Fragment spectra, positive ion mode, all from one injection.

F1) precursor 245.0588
245.0590 100 precursor
201.0691 1
199.0536 47 C8H11N2O2S+ (CH2O2 lost)
193.0609 1
181.0433 2 C8H9N2OS+ (CH2O2 + H2O lost)
167.0813 2 C8H11N2O2+ (CH2O2S lost)
165.0661 3 C8H9N2O2+ (CH4O2S lost)
160.0427 9 C6H10NO2S+ (C3H3NO2 lost)
155.0636 3 C7H11N2S+ (C2H2O4 lost)
153.0481 13 C7H9N2S+ (C2H4O4 lost)
129.9958 1
128.0529 5 C6H10NS+ (C3H3NO4 lost)
126.0372 4 C6H8NS+ (C3H5NO4 lost)
123.0917 2
120.0683 1
115.0212 1
114.0372 5 C5H8NS+ (C4H5NO4 lost)
113.0350 2
101.0168 5 C3H5N2S+ (C6H8O4 lost)
100.0393 1
100.0090 2
87.0264 3 C4H7S+ (C5H6N2O4 lost)
86.0965 1
86.0059 1
84.0808 2
70.0654 1
What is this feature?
Ion formula C9H13N2O4S+; adduct and structure open. Class: Carboxylic acids and derivatives. RT = 488 s

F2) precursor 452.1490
452.1475 14 precursor
434.1381 6 C20H24N3O6S+ (H2O lost)
350.1176 4 C16H20N3O4S+ (C4H6O3 lost)
208.0969 100 C11H14NO3+
192.0479 17 C10H10NOS+
190.0863 6 C11H12NO2+
178.0863 9 C10H12NO2+
176.0705 6 C10H10NO2+
174.0549 11 C10H8NO2+
172.0755 6 C11H10NO+
165.0659 4
164.0530 10 C9H10NS+
160.0427 36 C6H10NO2S+
148.0756 7 C9H10NO+
146.0600 6 C9H8NO+
120.0805 9 C8H10N+
120.0656 13 C4H10NO3+
118.0650 11 C8H8N+
114.0372 11 C5H8NS+
114.0008 17 C4H4NOS+
106.0651 55 C7H8N+
102.0549 3
91.0542 9 C7H7+
86.0965 4 C5H12N+
86.0601 3
84.0445 11 C4H6NO+
72.0447 5 C3H6NO+
70.0654 14 C4H8N+
Which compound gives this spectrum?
Formula C20H25N3O7S ([M+H]+), rings plus double bonds: 10. No structure assigned. RT = 482 s

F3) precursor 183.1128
183.1125 34 precursor
155.1179 8 C8H15N2O+ (CO lost)
138.0913 43 C8H12NO+ (CH3NO lost)
129.0659 2
115.0541 1
110.0964 4
100.0757 1
95.0854 2
94.0652 1
84.0445 83 C4H6NO+ (C5H9NO lost)
72.0811 100 C4H10N+ (C5H5NO2 lost)
71.0733 1
What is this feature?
Ion formula C9H15N2O2+; adduct and structure open. Class: Carboxylic acids and derivatives. May be an in-source fragment. RT = 484 s

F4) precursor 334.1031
334.1027 4 precursor
316.0927 4 C15H14N3O5+ (H2O lost)
277.1543 2
246.1236 12 C13H16N3O2+ (C2O4 lost)
244.1085 2
226.0979 2
202.1339 100 C12H16N3+ (C3O6 lost)
200.1182 4 C12H14N3+ (C3H2O6 lost)
185.1074 3
180.1029 2
175.1231 2
158.0965 4 C11H12N+ (C4H4N2O6 lost)
155.0815 9 C7H11N2O2+ (C8H5NO4 lost)
134.0601 1
132.0806 1
127.0866 15 C6H11N2O+
120.0808 23 C8H10N+
111.0553 29 C5H7N2O+
108.0808 16 C7H10N+
106.0649 3
95.0604 55 C5H7N2+
84.0811 1
83.0606 3
82.0527 2
81.0448 2
80.0496 2
70.0654 20 C4H8N+
Annotation?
Best ion formula, uncertain: C15H16N3O6+. RT = 485 s

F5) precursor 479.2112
348.1683 5
320.1722 3
268.1272 2
251.1002 100 C10H16N2NaO4+
211.1077 3
189.0879 1
171.0771 2
169.0968 3
160.0428 12
155.0817 2
152.0322 4 C5H7NNaO3+
143.0816 2
141.1024 1
130.0651 3
129.1022 4
127.0866 3
120.0808 10 C8H10N+
116.0706 4
114.0372 4
110.0714 31 C5H8N3+
106.0651 8 C7H8N+
91.0542 2
86.0965 15 C5H12N+
86.0602 10 C4H8NO+
84.0810 9 C5H10N+
84.0445 4
72.0811 7 C4H10N+
70.0654 26 C4H8N+
Which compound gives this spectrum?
Ion formula C20H32N4NaO8+; adduct and structure open. This ion alone may not settle the call. RT = 486 s

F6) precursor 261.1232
261.1233 72 precursor
243.1130 1
233.1284 9
233.0447 1
216.1029 1
215.1181 9 C13H15N2O+ (CH2O2 lost)
188.1067 1 C12H14NO+ (C2H3NO2 lost)
187.1229 4 C12H15N2+ (C2H2O3 lost)
177.0547 4
170.0964 7 C12H12N+ (C2H5NO3 lost)
170.0687 19
169.0609 1
155.0814 2
154.0736 1
148.0759 2 C9H10NO+ (C5H7NO2 lost)
136.0757 7
131.0492 6 C9H7O+ (C5H10N2O2 lost)
120.0808 100 C8H10N+ (C6H7NO3 lost)
114.0550 12 C5H8NO2+ (C9H9NO lost)
107.0491 5
103.0542 3 C8H7+ (C6H10N2O3 lost)
98.0599 1
91.0542 2 C7H7+ (C7H10N2O3 lost)
86.0601 42 C4H8NO+ (C10H9NO2 lost)
84.0810 1
70.0655 7 C4H8N+ (C10H9NO3 lost)
Best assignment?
Tentative: cyclo(-L-Phe-D-6-Hyp) (C14H16N2O3, [M+H]+), O=C1NC(Cc2ccccc2)C(=O)N2CCCC12O, or a close isomer. Could also be cyclo(Phe-4-Hyp) (O=C1NC(Cc2ccccc2)C(=O)N2CC(O)CC12). Class: Organic acids and derivatives / Carboxylic acids and derivatives. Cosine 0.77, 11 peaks. RT = 483 s

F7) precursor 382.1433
382.1428 8 precursor
365.1167 16 C17H21N2O5S+ (NH3 lost)
333.0901 40 C16H17N2O4S+ (CH7NO lost)
320.0947 6 C16H18NO4S+ (CH6N2O lost)
319.1108 9 C16H19N2O3S+ (CH5NO2 lost)
285.1230 10 C16H17N2O3+ (CH7NO2S lost)
259.0698 11
249.0902 8 C9H17N2O4S+ (C8H7NO lost)
247.0746 10 C9H15N2O4S+ (C8H9NO lost)
233.0921 17 C12H13N2O3+ (C5H11NO2S lost)
223.1078 28 C11H15N2O3+ (C6H9NO2S lost)
219.0767 11 C11H11N2O3+ (C6H13NO2S lost)
216.0656 8
213.0659 8 C12H9N2O2+ (C5H15NO3S lost)
206.0813 29 C11H12NO3+ (C6H12N2O2S lost)
201.0659 22 C11H9N2O2+ (C6H15NO3S lost)
200.0376 11 C8H10NO3S+ (C9H14N2O2 lost)
187.0535 12
178.0863 62 C10H12NO2+
173.0710 21 C10H9N2O+
160.0428 58 C6H10NO2S+
146.0600 15 C9H8NO+
127.0502 26 C5H7N2O2+
118.0651 25 C8H8N+
114.0372 25 C5H8NS+
106.0651 100 C7H8N+
91.0542 16 C7H7+
87.0263 17 C4H7S+
What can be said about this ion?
C17H24N3O5S+; most likely C17H23N3O5S as [M+H]+. No structure assigned. RT = 483 s.
Possible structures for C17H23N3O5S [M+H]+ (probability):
- COC(=O)C(NC(=O)C(N)c1ccccc1)C1NC(C(=O)O)C(C)(C)S1 (in silico) 0.14
- not listed 0.86

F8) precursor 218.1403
218.1402 30 precursor
162.0775 11 C7H8N5+ (C4H8 lost)
150.0775 100 C6H8N5+ (C5H8 lost)
145.0843 12
144.0809 3
133.0509 2
What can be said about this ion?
C11H16N5+; most likely C11H15N5 as [M+H]+. No structure assigned. RT = 482 s.
Possible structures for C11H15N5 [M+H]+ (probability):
- 7-methyl-N-(3-methylbut-2-enyl)purin-6-amine, CC(C)=CCNc1ncnc2ncn(C)c12 0.26
- 9-methyl-N-(3-methylbut-2-enyl)purin-6-amine, CC(C)=CCNc1ncnc2c1ncn2C 0.23
- not listed 0.51

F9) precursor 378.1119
322.1221 1
245.0590 100 C9H13N2O4S+ (C8H7NO lost)
224.0783 4
219.0766 3
199.0535 18
178.0724 11
165.0658 1
160.0427 5 C6H10NO2S+
156.0655 5 C7H10NO3+
153.0482 3
145.0758 1
128.0528 3
126.0371 1
123.1164 1
120.0808 3
114.0373 3
106.0651 37 C7H8N+
87.0263 1
86.0967 2
84.0808 3
84.0445 1
81.0699 2
79.0544 2
70.0655 4
Best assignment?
Ion formula C17H20N3O5S+; adduct and structure open. This ion alone may not settle the call. RT = 488 s

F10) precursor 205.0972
205.0973 13 precursor
188.0706 2
177.1023 13 C10H13N2O+ (CO lost)
160.0758 5 C10H10NO+ (CH3NO lost)
148.0757 4 C9H10NO+ (C2H3NO lost)
146.0600 1
132.0808 19 C9H10N+ (C2H3NO2 lost)
131.0492 9 C9H7O+ (C2H6N2O lost)
130.0650 2
120.0808 100 C8H10N+ (C3H3NO2 lost)
114.0424 7
103.0542 6 C8H7+ (C3H6N2O2 lost)
91.0542 8 C7H7+ (C4H6N2O2 lost)
82.0289 2
Annotation?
Ion formula C11H13N2O2+; adduct and structure open. Class: Carboxylic acids and derivatives. RT = 484 s

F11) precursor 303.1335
303.1334 100 precursor
285.1210 9
257.1285 10 C15H17N2O2+ (CH2O2 lost)
239.1182 21 C15H15N2O+ (CH2O2 + H2O lost)
229.1098 2
221.1078 9 C15H13N2+ (CH6O4 lost)
219.0918 4 C15H11N2+ (CH8O4 lost)
206.0840 5
195.0917 4 C13H11N2+ (C3H8O4 lost)
188.0702 5 C11H10NO2+ (C5H9NO2 lost)
183.0918 3 C12H11N2+ (C4H8O4 lost)
182.0839 10 C12H10N2+•
173.0924 13 C7H13N2O3+ (C9H6O lost)
158.1178 8
156.0270 2
146.0604 5 C9H8NO+ (C7H11NO3 lost)
131.0815 25 C5H11N2O2+ (C11H8O2 lost)
120.0809 2
114.0550 61 C5H8NO2+ (C11H11NO2 lost)
113.0597 80 C6H9O2+ (C10H10N2O2 lost)
95.0492 13 C6H7O+
86.0967 4 C5H12N+
86.0602 6 C4H8NO+
85.0649 20 C5H9O+
84.0808 3
72.0812 2
71.0495 6 C4H7O+
70.0654 4 C4H8N+
Annotation?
C16H19N2O4+; most likely C16H18N2O4 as [M+H]+. No structure assigned. RT = 483 s

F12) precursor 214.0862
214.0867 17 precursor
196.0956 3
196.0759 8 C13H10NO+ (H2O lost)
172.0757 6 C11H10NO+ (C2H2O lost)
170.0965 5 C12H12N+ (CO2 lost)
169.0887 6
168.0808 100 C12H10N+ (CH2O2 lost)
167.0731 7
155.0728 2
154.0652 41 C11H8N+ (C2H4O2 lost)
144.0808 3
130.0651 4
105.0698 1
86.0962 1
What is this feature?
Ion formula C13H12NO2+; adduct and structure open. RT = 488 s

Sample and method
Source: Penicillium
Acquired on: Q Exactive
Study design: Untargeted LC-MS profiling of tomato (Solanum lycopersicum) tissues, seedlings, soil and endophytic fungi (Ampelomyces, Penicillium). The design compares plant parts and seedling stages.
Extract: methanol-water (1:1)
Material: fungal Filtrate
Method: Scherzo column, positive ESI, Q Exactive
Data set: Tomato Endophyte Positive Mode
Tags: Tomato, Endophyte
